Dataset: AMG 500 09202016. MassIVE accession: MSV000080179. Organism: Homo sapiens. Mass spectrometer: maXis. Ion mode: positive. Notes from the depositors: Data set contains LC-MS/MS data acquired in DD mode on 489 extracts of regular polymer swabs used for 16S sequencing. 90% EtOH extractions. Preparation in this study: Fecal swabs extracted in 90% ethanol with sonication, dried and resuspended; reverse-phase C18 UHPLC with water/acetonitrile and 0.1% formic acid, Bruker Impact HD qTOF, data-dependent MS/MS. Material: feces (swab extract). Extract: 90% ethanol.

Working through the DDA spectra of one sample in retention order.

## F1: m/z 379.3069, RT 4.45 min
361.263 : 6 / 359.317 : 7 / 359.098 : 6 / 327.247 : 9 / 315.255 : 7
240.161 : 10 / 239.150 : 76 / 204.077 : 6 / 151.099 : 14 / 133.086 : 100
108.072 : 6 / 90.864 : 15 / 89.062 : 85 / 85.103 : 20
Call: Likely formula C20H42O6 ([M+H]+, ion C20H43O6+). Class: Organooxygen compounds. Confidence 0.93.
Chance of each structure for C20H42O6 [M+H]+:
2-[2-[2-[2-(2-decoxyethoxy)ethoxy]ethoxy]ethoxy]ethanol, CCCCCCCCCCOCCOCCOCCOCCOCCO, p=0.38
CC(C)CCCCCCCOCCOCCOCCOCCOCCO, p=0.09
not listed, p=0.53
Peak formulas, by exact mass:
315.255 = C18H35O4+ (loss of C2H8O2)
239.150 = C10H23O6+
133.086 = C6H13O3+
85.103 = C6H13+

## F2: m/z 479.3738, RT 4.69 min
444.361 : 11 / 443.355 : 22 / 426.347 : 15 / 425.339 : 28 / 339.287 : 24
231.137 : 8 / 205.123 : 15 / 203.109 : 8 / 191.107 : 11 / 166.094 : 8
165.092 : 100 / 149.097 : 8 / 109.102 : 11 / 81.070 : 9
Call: Likely formula C29H50O5 ([M+H]+, ion C29H51O5+). Confidence 0.94.
Chance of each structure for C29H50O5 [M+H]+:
Cc1c(C)c2c(c(C)c1O)CCC(C)(CCCC(C)CCCC(C)(O)CCC(O)C(C)(C)O)O2, p=0.29
Cc1c(C)c2c(c(C)c1O)CCC(C)(CCCC(CO)CCCC(CO)CCCC(C)CO)O2, p=0.07
CCC(O)C(O)CCC(C)(O)CCCC(C)CCCC1(C)CCc2c(C)c(O)c(C)c(C)c2O1, p=0.06
not listed, p=0.58
Peak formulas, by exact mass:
443.355 = C29H47O3+ (loss of 2 H2O)
205.123 = C13H17O2+
191.107 = C12H15O2+
165.092 = C10H13O2+
149.097 = C10H13O+
109.102 = C8H13+
81.070 = C6H9+

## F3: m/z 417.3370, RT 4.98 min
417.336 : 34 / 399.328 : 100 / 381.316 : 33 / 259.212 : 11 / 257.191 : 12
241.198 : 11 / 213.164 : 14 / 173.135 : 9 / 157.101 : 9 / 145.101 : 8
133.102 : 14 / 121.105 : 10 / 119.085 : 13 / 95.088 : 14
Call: The ion is C27H45O3+. Class: Steroids and steroid derivatives. Confidence 1.00.
Chance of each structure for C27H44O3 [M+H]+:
Calcitriol, C=C1C(=CC=C2CCCC3(C)C2CCC3C(C)CCCC(C)(C)O)CC(O)CC1O, p=0.25
Secalciferol, C=C1CCC(O)CC1=CC=C1CCCC2(C)C1CCC2C(C)CCC(O)C(C)(C)O, p=0.17
Tacalcitol, C=C1C(=CC=C2CCCC3(C)C2CCC3C(C)CCC(O)C(C)C)CC(O)CC1O, p=0.08
not listed, p=0.50
Peak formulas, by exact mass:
417.336 = precursor
399.328 = C27H43O2+ (loss of H2O)
381.316 = C27H41O+ (loss of 2 H2O)
257.191 = C18H25O+
241.198 = C18H25+
213.164 = C16H21+
133.102 = C10H13+

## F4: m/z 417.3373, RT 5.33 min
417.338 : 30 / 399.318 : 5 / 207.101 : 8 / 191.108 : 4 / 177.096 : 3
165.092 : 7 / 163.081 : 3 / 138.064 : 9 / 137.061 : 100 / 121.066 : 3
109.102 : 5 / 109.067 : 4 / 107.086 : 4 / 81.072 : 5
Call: The ion is C27H45O3+. Confidence 0.98.
Peak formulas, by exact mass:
417.338 = precursor
165.092 = C10H13O2+
137.061 = C8H9O2+
109.102 = C8H13+

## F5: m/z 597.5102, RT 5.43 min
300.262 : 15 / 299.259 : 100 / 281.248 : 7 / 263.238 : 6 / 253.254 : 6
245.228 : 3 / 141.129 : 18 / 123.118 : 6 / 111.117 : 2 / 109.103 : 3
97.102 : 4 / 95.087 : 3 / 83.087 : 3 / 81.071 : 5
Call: The ion is C36H69O6+. Confidence 1.00.
Peak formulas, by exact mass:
299.259 = C18H35O3+
281.248 = C18H33O2+
263.238 = C18H31O+
253.254 = C17H33O+
141.129 = C9H17O+
123.118 = C9H15+
97.102 = C7H13+

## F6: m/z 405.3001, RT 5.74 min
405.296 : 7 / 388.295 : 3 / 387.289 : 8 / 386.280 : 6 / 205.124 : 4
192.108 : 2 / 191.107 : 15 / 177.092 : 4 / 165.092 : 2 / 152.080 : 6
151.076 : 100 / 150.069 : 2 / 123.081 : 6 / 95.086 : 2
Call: The ion is C25H41O4+. Confidence 1.00.
Peak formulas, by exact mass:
205.124 = C13H17O2+
191.107 = C12H15O2+
151.076 = C9H11O2+
123.081 = C8H11O+

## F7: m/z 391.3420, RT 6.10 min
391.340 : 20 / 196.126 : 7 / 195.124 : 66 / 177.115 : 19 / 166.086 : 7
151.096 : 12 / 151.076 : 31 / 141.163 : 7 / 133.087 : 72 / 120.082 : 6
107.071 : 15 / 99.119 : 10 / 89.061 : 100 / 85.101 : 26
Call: Likely formula C22H46O5 ([M+H]+, ion C22H47O5+). Confidence 0.97.
Chance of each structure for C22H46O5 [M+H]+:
2-[2-[2-(2-tetradecoxyethoxy)ethoxy]ethoxy]ethanol, CCCCCCCCCCCCCCOCCOCCOCCOCCO, p=0.48
not listed, p=0.52
Peak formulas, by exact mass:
391.340 = precursor
195.124 = C8H19O5+
107.071 = C4H11O3+
85.101 = C6H13+

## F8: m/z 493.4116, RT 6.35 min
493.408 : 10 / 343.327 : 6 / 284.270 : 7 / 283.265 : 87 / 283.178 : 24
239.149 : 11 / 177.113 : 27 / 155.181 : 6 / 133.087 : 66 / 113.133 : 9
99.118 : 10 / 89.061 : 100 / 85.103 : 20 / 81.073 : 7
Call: Likely formula C27H56O7 ([M+H]+, ion C27H57O7+). Confidence 0.91.
Chance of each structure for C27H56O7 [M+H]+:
CCCCCCCCCCCCCCCOCCOCCOCCOCCOCCOCCO, p=0.45
not listed, p=0.55
Peak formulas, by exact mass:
493.408 = precursor
283.178 = C12H27O7+
155.181 = C11H23+
113.133 = C8H17+
99.118 = C7H15+
85.103 = C6H13+

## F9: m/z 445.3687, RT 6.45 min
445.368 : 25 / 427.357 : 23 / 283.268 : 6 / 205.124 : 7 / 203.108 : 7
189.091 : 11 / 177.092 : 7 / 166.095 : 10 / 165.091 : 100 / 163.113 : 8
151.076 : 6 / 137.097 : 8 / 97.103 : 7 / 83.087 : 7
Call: The ion is C29H49O3+. Confidence 1.00.
Peak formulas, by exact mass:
445.368 = precursor
427.357 = C29H47O2+ (loss of H2O)
205.124 = C13H17O2+
203.108 = C13H15O2+
189.091 = C12H13O2+
177.092 = C11H13O2+
165.091 = C10H13O2+
163.113 = C11H15O+
151.076 = C9H11O2+
137.097 = C9H13O+
83.087 = C6H11+

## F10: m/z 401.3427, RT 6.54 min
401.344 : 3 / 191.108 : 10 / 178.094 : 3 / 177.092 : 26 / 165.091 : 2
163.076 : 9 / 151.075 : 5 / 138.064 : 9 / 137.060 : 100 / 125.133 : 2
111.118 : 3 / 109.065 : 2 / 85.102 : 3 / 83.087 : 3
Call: The ion is C27H45O2+. Confidence 0.99.
Chance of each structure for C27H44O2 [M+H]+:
CC(=CCCC1(C)CCc2cc(O)cc(C)c2O1)CCCC(C)CCCC(C)C, p=0.30
not listed, p=0.70
Peak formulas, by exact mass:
401.344 = precursor
191.108 = C12H15O2+
177.092 = C11H13O2+
163.076 = C10H11O2+
137.060 = C8H9O2+

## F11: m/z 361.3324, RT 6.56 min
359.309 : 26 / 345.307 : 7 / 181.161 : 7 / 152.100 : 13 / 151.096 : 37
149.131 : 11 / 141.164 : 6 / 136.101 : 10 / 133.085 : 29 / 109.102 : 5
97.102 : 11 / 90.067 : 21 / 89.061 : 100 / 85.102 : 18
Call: Likely formula C21H44O4 ([M+H]+, ion C21H45O4+). Class: Organooxygen compounds. Confidence 0.93.
Chance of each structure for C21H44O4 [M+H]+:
2-[2-(2-pentadecoxyethoxy)ethoxy]ethanol, CCCCCCCCCCCCCCCOCCOCCOCCO, p=0.40
1-[2-[2-(2-pentoxyethoxy)ethoxy]ethoxy]decane, CCCCCCCCCCOCCOCCOCCOCCCCC, p=0.03
1-[2-[2-(2-heptoxyethoxy)ethoxy]ethoxy]octane, CCCCCCCCOCCOCCOCCOCCCCCCC, p=0.03
not listed, p=0.54
Peak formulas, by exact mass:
151.096 = C6H15O4+
141.164 = C10H21+
109.102 = C8H13+
97.102 = C7H13+
85.102 = C6H13+

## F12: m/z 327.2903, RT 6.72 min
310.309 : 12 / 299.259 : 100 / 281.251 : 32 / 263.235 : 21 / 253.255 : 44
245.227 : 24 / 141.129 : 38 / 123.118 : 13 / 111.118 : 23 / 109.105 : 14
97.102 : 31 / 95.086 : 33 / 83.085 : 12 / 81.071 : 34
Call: Likely formula C20H38O3 ([M+H]+, ion C20H39O3+). Confidence 0.96.
Chance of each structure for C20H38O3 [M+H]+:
ethyl 10-oxooctadecanoate, CCCCCCCCC(=O)CCCCCCCCC(=O)OCC, p=0.25
not listed, p=0.75
Peak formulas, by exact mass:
299.259 = C18H35O3+ (loss of C2H4)
281.251 = C18H33O2+ (loss of C2H6O)
253.255 = C17H33O+ (loss of C3H6O2)
245.227 = C18H29+ (loss of C2H10O3)
141.129 = C9H17O+
123.118 = C9H15+
111.118 = C8H15+
97.102 = C7H13+
95.086 = C7H11+
83.085 = C6H11+
81.071 = C6H9+

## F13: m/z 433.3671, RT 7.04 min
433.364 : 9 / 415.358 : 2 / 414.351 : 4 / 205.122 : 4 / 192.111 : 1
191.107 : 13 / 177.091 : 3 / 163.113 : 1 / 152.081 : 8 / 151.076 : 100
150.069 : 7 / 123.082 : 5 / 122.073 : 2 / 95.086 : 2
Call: Likely formula C28H48O3 ([M+H]+, ion C28H49O3+). Confidence 0.96.
Chance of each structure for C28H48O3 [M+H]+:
13'-Hydroxy-gamma-tocopherol, Cc1c(O)cc2c(c1C)OC(C)(CCCC(C)CCCC(C)CCCC(C)CO)CC2, p=0.30
Cc1cc(O)c(C)c2c1OC(C)(CCCC(C)CCCC(C)CCCC(C)CO)CC2 (in silico), p=0.04
not listed, p=0.66
Peak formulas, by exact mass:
191.107 = C12H15O2+
151.076 = C9H11O2+
123.082 = C8H11O+

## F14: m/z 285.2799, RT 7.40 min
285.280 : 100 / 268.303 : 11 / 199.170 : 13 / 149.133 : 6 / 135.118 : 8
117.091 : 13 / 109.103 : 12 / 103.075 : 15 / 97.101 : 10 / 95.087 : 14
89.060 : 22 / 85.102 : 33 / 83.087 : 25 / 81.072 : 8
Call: The ion is C18H37O2+. Confidence 0.99.
Peak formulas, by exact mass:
285.280 = precursor
199.170 = C12H23O2+ (loss of C6H14)
149.133 = C11H17+
135.118 = C10H15+
117.091 = C6H13O2+
109.103 = C8H13+
103.075 = C5H11O2+
97.101 = C7H13+
85.102 = C6H13+

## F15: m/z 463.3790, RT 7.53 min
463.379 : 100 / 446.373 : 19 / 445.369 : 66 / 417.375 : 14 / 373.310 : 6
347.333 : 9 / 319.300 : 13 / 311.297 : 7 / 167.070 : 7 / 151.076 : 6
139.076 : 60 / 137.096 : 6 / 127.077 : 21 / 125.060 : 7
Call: The ion is C29H51O4+. Confidence 0.99.
Peak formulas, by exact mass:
463.379 = precursor
445.369 = C29H49O3+ (loss of H2O)
417.375 = C28H49O2+ (loss of CH2O2)
373.310 = C25H41O2+ (loss of C4H10O2)
347.333 = C24H43O+
319.300 = C22H39O+
311.297 = C20H39O2+
151.076 = C9H11O2+
139.076 = C8H11O2+
137.096 = C9H13O+
127.077 = C7H11O2+
125.060 = C7H9O2+

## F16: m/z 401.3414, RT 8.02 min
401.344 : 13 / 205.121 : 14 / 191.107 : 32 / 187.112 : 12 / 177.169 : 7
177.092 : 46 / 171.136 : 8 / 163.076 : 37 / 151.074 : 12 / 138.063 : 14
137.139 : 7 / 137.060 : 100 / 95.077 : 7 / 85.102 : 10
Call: The ion is C27H45O2+. Confidence 0.94.
Chance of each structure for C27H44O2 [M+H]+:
CC(=CCCC1(C)CCc2cc(O)cc(C)c2O1)CCCC(C)CCCC(C)C, p=0.14
CC(=CCCC(C)CCCC1(C)CCc2cc(O)cc(C)c2O1)CCCC(C)C, p=0.13
CC(C)=CCCC(C)CCCC(C)CCCC1(C)CCc2cc(O)cc(C)c2O1, p=0.08
not listed, p=0.65
Peak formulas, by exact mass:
401.344 = precursor
191.107 = C12H15O2+
187.112 = C13H15O+
177.092 = C11H13O2+
163.076 = C10H11O2+
137.060 = C8H9O2+
85.102 = C6H13+

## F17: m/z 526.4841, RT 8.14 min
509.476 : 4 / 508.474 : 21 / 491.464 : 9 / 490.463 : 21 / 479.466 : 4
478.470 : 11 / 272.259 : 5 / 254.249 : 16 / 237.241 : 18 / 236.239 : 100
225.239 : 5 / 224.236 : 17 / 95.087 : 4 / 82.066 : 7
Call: The ion is C32H64NO4+. Confidence 0.93.
Peak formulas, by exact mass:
508.474 = C32H62NO3+ (loss of H2O)
490.463 = C32H60NO2+ (loss of 2 H2O)
272.259 = C16H34NO2+
254.249 = C16H32NO+
236.239 = C16H30N+
82.066 = C5H8N+

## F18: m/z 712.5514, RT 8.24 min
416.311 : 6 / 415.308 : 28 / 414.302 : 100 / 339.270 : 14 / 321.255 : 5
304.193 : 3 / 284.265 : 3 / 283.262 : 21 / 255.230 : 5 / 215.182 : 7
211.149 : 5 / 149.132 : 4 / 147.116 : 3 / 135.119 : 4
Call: Likely formula C44H73NO6 ([M+H]+, ion C44H74NO6+). Class: Steroids and steroid derivatives. Confidence 0.93.
Chance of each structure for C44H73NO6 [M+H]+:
CCCCCC=CCC=CCCCCCCCC(=O)OC1CCC2(C)C(CCC3C2CC(O)C2(C)C(C(C)CCC(=O)NCC(=O)O)CCC32)C1, p=0.48
not listed, p=0.52
Peak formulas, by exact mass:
414.302 = C26H40NO3+
339.270 = C24H35O+
211.149 = C16H19+

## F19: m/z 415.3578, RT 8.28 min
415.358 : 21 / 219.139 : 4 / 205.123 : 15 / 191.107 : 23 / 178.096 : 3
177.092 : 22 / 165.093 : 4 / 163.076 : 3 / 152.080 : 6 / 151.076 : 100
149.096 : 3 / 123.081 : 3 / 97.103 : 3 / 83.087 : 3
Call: Tentative composition C28H47O2+. Confidence 0.87.
Peak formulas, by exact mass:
415.358 = precursor
219.139 = C14H19O2+
205.123 = C13H17O2+
191.107 = C12H15O2+
177.092 = C11H13O2+
165.093 = C10H13O2+
151.076 = C9H11O2+

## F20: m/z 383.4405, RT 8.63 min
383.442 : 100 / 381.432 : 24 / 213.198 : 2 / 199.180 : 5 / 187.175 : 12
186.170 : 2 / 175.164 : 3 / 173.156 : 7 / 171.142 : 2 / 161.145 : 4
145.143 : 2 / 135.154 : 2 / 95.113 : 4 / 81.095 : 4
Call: Unassigned.

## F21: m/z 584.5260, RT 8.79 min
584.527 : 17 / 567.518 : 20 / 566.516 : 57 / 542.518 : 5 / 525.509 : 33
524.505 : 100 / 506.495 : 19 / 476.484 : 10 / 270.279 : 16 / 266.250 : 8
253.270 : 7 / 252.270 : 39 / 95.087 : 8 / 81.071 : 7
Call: Likely formula C35H69NO5 ([M+H]+, ion C35H70NO5+). Confidence 0.98.
Peak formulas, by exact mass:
584.527 = precursor
566.516 = C35H68NO4+ (loss of H2O)
542.518 = C33H68NO4+ (loss of C2H2O)
524.505 = C33H66NO3+ (loss of C2H4O2)
506.495 = C33H64NO2+ (loss of C2H6O3)
476.484 = C32H62NO+
270.279 = C17H36NO+
266.250 = C17H32NO+
252.270 = C17H34N+
95.087 = C7H11+
81.071 = C6H9+

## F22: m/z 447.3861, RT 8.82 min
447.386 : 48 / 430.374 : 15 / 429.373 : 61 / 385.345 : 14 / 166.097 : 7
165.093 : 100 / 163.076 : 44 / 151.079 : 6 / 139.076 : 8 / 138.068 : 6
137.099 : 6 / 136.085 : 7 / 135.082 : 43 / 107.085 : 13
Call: The ion is C29H51O3+. Confidence 1.00.
Peak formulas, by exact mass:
447.386 = precursor
429.373 = C29H49O2+ (loss of H2O)
165.093 = C10H13O2+
163.076 = C10H11O2+
139.076 = C8H11O2+
135.082 = C9H11O+
107.085 = C8H11+

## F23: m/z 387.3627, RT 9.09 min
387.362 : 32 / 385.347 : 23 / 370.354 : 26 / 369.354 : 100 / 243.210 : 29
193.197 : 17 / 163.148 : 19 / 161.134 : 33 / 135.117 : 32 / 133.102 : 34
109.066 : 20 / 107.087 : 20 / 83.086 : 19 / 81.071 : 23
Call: The ion is C27H47O+. Confidence 1.00.
Peak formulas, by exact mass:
387.362 = precursor
369.354 = C27H45+ (loss of H2O)
193.197 = C14H25+
163.148 = C12H19+
161.134 = C12H17+
135.117 = C10H15+
133.102 = C10H13+
109.066 = C7H9O+
107.087 = C8H11+
83.086 = C6H11+
81.071 = C6H9+

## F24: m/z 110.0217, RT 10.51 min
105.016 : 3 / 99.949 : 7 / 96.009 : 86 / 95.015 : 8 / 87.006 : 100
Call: Unknown.

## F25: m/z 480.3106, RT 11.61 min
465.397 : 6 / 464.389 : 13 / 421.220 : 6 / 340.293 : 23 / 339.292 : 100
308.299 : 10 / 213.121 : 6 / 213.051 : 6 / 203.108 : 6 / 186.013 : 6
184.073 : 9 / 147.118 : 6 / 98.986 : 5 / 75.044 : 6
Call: The ion is C23H47NO7P+. Confidence 0.98.
Peak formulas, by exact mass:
339.292 = C21H39O3+
203.108 = C13H15O2+
147.118 = C11H15+
75.044 = C3H7O2+
